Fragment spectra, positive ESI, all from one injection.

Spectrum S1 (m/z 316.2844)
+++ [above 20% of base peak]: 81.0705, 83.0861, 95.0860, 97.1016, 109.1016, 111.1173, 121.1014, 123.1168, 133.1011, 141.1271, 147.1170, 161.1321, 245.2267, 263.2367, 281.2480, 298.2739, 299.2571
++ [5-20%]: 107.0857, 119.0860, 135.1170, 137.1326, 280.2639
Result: Ion formula C18H38NO3+; adduct and structure open. tR 9.4 min.

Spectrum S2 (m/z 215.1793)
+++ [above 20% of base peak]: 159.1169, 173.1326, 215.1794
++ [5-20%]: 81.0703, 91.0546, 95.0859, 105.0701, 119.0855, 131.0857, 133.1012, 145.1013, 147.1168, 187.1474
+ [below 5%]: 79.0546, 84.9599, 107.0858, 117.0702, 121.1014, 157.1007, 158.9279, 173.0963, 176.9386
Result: Ion formula C16H23+; adduct and structure open. tR 9.3 min.

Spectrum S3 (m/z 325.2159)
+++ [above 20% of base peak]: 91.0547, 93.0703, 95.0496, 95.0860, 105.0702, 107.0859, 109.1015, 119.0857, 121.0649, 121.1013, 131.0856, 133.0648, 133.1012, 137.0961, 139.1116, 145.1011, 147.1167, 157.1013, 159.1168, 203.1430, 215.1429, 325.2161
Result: Fragments: 133.0648 C9H9O+, 95.0860 C7H11+, 95.0496 C6H7O+, 93.0703 C7H9+. Ion formula C22H29O2+; adduct and structure open. tR 10.5 min.

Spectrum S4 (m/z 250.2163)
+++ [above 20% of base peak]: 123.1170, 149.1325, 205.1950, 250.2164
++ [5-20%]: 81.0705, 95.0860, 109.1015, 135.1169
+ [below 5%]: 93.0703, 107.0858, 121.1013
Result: Ion formula C16H28NO+; adduct and structure open. tR 10.1 min.

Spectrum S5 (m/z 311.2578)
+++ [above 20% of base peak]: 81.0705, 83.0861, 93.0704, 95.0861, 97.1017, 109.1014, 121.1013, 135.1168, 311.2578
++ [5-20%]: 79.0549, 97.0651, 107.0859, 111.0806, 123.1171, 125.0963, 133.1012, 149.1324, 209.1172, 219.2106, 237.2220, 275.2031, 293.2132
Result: Fragment formulas: 135.1168 C10H15+, 97.1017 C7H13+, 95.0861 C7H11+, 93.0704 C7H9+, 83.0861 C6H11+, 81.0705 C6H9+. Ion formula C19H35O3+; adduct and structure open. Class: Glycerolipids. Possibly formed in the source. tR 10.1 min.

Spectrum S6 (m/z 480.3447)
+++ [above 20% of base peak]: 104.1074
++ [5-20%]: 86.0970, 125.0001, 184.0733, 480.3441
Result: Ion formula C24H51NO6P+; adduct and structure open. tR 9.9 min.

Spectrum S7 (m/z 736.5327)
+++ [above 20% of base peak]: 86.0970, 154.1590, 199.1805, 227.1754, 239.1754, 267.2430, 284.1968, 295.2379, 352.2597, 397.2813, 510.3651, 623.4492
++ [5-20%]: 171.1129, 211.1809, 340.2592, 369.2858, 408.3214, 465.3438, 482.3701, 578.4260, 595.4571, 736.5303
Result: Likely formula C38H69N7O7 ([M+H]+, ion C38H70N7O7+). tR 10.0 min.

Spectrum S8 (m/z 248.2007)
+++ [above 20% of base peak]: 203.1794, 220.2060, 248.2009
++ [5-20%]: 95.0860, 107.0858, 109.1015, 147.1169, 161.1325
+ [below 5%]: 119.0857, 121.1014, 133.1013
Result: Assigned ions: 220.2060 C15H26N+, 203.1794 C15H23+, 147.1169 C11H15+, 95.0860 C7H11+. Likely formula C16H25NO ([M+H]+, ion C16H26NO+). tR 10.4 min.
Chance of each structure for C16H25NO [M+H]+: CC12CCCC3(C1)C(NC=O)=CC(C)(C)C3CC2, p=28% | C=C(C)C1CCC2(C)CCCC(=C)C2C1NC=O (in silico), p=4% | other, p=68%

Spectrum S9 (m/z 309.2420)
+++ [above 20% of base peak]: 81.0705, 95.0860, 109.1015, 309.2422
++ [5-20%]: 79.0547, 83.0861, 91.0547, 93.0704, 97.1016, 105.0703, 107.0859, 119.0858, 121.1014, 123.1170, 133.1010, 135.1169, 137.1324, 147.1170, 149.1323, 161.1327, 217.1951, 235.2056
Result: Ion formula C19H33O3+; adduct and structure open. tR 9.7 min.

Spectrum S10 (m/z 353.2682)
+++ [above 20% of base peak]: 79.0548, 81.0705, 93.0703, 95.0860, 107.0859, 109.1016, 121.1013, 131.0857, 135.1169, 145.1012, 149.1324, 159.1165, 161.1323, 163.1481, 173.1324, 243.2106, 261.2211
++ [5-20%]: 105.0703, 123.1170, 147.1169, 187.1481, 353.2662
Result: [M+H]+ of MG 18:3, C21H36O4. tR 9.8 min.

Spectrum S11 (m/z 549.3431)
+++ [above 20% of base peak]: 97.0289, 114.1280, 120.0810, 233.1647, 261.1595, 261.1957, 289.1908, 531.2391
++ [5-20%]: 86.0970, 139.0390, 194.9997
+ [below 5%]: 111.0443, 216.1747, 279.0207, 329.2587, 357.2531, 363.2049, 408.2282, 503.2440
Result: Main product ions: 233.1647 C14H21N2O+, 120.0810 C8H10N+. Likely formula C32H44N4O4 ([M+H]+, ion C32H45N4O4+). tR 10.6 min.

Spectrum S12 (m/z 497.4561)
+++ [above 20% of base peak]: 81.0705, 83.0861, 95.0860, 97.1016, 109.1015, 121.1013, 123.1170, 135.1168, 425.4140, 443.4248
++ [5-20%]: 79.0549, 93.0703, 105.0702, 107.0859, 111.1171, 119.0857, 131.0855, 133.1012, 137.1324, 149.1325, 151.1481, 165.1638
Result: Ion formula C31H61O4+; adduct and structure open. tR 10.6 min.

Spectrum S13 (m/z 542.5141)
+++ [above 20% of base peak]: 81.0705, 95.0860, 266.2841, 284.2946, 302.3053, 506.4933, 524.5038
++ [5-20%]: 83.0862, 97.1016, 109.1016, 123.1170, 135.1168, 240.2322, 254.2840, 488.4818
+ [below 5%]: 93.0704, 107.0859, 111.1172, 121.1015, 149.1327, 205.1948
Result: Likely formula C33H67NO4 ([M+H]+, ion C33H68NO4+). tR 10.7 min.

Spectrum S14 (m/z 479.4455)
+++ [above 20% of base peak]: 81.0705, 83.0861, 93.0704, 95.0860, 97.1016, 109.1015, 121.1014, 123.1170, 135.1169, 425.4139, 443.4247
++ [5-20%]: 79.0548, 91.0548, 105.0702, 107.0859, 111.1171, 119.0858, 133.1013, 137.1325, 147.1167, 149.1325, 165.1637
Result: Ion formula C31H59O3+; adduct and structure open. tR 10.6 min.

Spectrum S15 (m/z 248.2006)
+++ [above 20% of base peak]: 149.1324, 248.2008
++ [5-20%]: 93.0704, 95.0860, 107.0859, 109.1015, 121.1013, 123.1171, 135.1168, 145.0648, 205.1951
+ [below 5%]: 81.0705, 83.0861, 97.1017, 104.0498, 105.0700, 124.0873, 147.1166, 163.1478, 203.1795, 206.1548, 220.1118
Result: Ion formula C16H26NO+; adduct and structure open. tR 9.4 min.

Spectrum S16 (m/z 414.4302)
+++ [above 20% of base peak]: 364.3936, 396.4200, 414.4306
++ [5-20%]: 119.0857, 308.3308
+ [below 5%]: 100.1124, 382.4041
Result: Likely formula C26H55NO2 ([M+H]+, ion C26H56NO2+). tR 10.3 min.

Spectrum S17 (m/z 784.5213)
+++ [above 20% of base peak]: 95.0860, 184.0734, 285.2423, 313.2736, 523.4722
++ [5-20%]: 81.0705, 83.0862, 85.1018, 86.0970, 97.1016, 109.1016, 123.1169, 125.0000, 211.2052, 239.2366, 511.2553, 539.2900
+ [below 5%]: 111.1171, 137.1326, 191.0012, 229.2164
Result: Precursor ion composition C39H78NO12S+; no structure assigned. tR 10.7 min.

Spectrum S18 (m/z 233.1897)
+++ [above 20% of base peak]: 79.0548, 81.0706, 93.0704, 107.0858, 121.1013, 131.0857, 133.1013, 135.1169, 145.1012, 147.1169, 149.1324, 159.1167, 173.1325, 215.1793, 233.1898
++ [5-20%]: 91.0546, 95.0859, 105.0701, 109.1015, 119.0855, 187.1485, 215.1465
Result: Ion formula C16H25O+; adduct and structure open. tR 9.4 min.

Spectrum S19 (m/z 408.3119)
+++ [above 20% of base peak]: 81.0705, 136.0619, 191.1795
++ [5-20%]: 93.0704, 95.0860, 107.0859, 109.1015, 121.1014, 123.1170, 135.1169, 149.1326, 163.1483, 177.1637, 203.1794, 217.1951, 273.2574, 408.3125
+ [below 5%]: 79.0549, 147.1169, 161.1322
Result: Likely formula C25H37N5 ([M+H]+, ion C25H38N5+). tR 10.1 min.
Chance of each structure for C25H37N5 [M+H]+: C=C1CCC2C(C)(C)CCCC2(C)C1CCC(C)=CCn1cnc2ncnc(N)c21 (in silico), p=7% | CC(C)=CCCC(C)=CCCC(C)=CCCC(C)=CCn1cnc2ncnc(N)c21, p=5% | CC(=CCn1cnc2ncnc(N)c21)CCC1(C)C(C)CCC2(C)C(C)=CCCC21 (in silico), p=4% | CC(=CCn1cnc2ncnc(N)c21)CCC1(C)C2=CCCC(C)(C)C2CCC1C (in silico), p=3% | other, p=81%

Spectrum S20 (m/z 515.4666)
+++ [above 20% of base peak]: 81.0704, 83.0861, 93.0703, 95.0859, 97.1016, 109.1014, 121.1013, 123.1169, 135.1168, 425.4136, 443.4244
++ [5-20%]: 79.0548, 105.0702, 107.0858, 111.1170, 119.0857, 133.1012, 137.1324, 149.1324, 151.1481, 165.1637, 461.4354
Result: Assigned ions: 95.0859 C7H11+, 81.0704 C6H9+. Likely formula C31H62O5 ([M+H]+, ion C31H63O5+). tR 10.6 min.
Chance of each structure for C31H62O5 [M+H]+: 2-[2,2,3,3-tetrakis(2-hydroxyethyl)cyclohenicosyl]ethanol, OCCC1CCCCCCCCCCCCCCCCCCC(CCO)(CCO)C1(CCO)CCO, p=15% | [2,2,3,3-tetrakis(hydroxymethyl)cyclohexacosyl]methanol, OCC1CCCCCCCCCCCCCCCCCCCCCCCC(CO)(CO)C1(CO)CO, p=6% | other, p=79%

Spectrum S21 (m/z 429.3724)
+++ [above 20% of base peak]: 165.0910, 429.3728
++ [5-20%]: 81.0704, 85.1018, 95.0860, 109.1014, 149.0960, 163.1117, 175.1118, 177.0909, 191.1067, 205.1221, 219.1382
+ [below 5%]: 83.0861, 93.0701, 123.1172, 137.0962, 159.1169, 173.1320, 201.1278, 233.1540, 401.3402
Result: Ion formula C29H49O2+; adduct and structure open. tR 10.7 min.

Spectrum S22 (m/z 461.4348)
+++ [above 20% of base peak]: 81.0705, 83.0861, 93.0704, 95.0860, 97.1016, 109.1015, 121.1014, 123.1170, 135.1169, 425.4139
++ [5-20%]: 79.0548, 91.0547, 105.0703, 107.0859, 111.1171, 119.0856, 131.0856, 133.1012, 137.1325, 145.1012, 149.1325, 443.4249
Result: Main product ions: 109.1015 C8H13+, 97.1016 C7H13+, 95.0860 C7H11+, 81.0705 C6H9+. Ion formula C31H57O2+; adduct and structure open. tR 10.6 min.

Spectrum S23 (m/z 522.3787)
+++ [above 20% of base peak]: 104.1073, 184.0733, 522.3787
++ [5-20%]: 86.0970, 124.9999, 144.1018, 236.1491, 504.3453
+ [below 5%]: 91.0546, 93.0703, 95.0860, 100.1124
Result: [M+H]+ of LDGTS 20:4, C30H51NO6 (rule-based lipid annotation). tR 10.3 min.

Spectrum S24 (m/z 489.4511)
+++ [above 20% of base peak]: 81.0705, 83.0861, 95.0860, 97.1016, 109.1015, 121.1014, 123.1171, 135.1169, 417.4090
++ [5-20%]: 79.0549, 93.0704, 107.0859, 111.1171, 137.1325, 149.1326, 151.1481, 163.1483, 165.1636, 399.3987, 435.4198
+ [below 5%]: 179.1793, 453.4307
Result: Peaks explained: 95.0860 C7H11+, 81.0705 C6H9+. Likely formula C29H60O5 ([M+H]+, ion C29H61O5+). Class: Fatty Acyls. tR 10.4 min.

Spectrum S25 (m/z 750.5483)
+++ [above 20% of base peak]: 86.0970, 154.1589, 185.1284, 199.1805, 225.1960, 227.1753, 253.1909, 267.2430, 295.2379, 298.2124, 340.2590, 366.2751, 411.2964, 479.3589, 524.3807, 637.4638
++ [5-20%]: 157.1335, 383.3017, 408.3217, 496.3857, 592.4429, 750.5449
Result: Main product ions: 227.1753 C12H23N2O2+, 86.0970 C5H12N+. Likely formula C39H71N7O7 ([M+H]+, ion C39H72N7O7+). Class: Carboxylic acids and derivatives. tR 10.2 min.
Chance of each structure for C39H71N7O7 [M+H]+: CC(C)CC1NC(=O)C(C)NC(=O)C(CC(C)C)NC(=O)C(CC(C)C)NC(=O)C(CC(C)C)NC(=O)C(CC(C)C)NC(=O)C(CC(C)C)NC1=O (in silico), p=13% | other, p=87%

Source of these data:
Source given for the study: environmental samples
Instrument: Q Exactive
Preparation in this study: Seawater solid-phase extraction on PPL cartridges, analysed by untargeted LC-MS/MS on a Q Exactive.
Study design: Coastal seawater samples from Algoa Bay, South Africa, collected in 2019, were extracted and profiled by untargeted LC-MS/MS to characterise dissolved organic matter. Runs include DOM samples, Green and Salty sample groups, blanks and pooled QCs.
Extract: PPL solid-phase extraction
Material: coastal sea water DOM
Project: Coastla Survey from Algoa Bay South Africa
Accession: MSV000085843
